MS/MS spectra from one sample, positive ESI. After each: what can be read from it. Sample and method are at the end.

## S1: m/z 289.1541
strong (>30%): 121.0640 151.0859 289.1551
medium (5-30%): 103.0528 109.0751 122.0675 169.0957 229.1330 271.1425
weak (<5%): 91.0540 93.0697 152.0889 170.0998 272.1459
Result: Best formula C16H20N2O3 as [M+H]+; not identified further. It comes off at 2.9 min.

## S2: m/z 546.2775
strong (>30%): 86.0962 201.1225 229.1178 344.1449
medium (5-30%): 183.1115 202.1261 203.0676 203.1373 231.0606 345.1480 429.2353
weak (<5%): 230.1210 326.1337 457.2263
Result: Ion C23H40N5O10+, likely [M+H]+ of C23H39N5O10; structure open. Likely class: Polypeptides. Estimated probability 0.99. It comes off at 3.1 min.

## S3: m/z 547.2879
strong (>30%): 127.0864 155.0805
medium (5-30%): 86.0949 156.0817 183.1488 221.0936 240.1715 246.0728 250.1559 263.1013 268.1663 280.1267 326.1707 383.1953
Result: Ion C26H39N6O7+, likely [M+H]+ of C26H38N6O7; structure open. Likely class: Polypeptides. Estimated probability 0.91. It comes off at 3.9 min.
Ranked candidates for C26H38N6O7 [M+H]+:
CC(C)CC(NC(=O)C1CCCN1C(=O)CN)C(=O)NC(CC(N)=O)C(=O)NC(Cc1ccccc1)C(=O)O (in silico): 0.15
other: 0.85

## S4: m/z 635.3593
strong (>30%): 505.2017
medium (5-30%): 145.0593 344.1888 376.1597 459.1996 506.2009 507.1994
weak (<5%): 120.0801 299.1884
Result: No confident match or formula. It comes off at 4.3 min.

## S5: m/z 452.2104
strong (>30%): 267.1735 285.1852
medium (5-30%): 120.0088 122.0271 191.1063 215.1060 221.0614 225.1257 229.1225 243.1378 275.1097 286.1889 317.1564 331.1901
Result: Ion C23H34NO6S+, likely [M+H]+ of C23H33NO6S; structure open. Likely class: Prenol lipids. Estimated probability 0.92. It comes off at 4.8 min.

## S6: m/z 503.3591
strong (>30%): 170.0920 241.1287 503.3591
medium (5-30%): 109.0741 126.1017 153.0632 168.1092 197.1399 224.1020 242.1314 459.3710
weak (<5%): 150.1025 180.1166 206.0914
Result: Ion C28H47N4O4+, likely [M+H]+ of C28H46N4O4; structure open. Estimated probability 0.94. It comes off at 6.6 min.
Ranked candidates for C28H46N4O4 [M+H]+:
CCCCCC=CCC=CCCCCCCCC(=O)NCCC(=O)NC(Cc1cncn1C)C(=O)O (in silico): 0.22
other: 0.78

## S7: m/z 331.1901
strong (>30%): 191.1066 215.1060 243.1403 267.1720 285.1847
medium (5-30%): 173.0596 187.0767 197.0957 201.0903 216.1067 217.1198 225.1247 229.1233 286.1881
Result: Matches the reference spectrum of carnosol. Formula C20H26O4, ion [M+H]+, structure CC(C)c1cc2c(c(O)c1O)C13CCCC(C)(C)C1CC2OC3=O. Belongs to Prenol lipids. It comes off at 6.6 min.

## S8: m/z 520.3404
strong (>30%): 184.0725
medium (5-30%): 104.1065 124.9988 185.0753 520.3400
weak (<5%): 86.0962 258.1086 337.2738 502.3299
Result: LPC 18:2, C26H50NO7P, [M+H]+; lysophosphatidylcholine by its class-specific fragments. It comes off at 6.8 min.

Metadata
Source given for the study: food metagenome
Acquired on: maXis
Extract: ethanol-water (19:1)
Material: ground meat
Strain: Kroger brand
Method: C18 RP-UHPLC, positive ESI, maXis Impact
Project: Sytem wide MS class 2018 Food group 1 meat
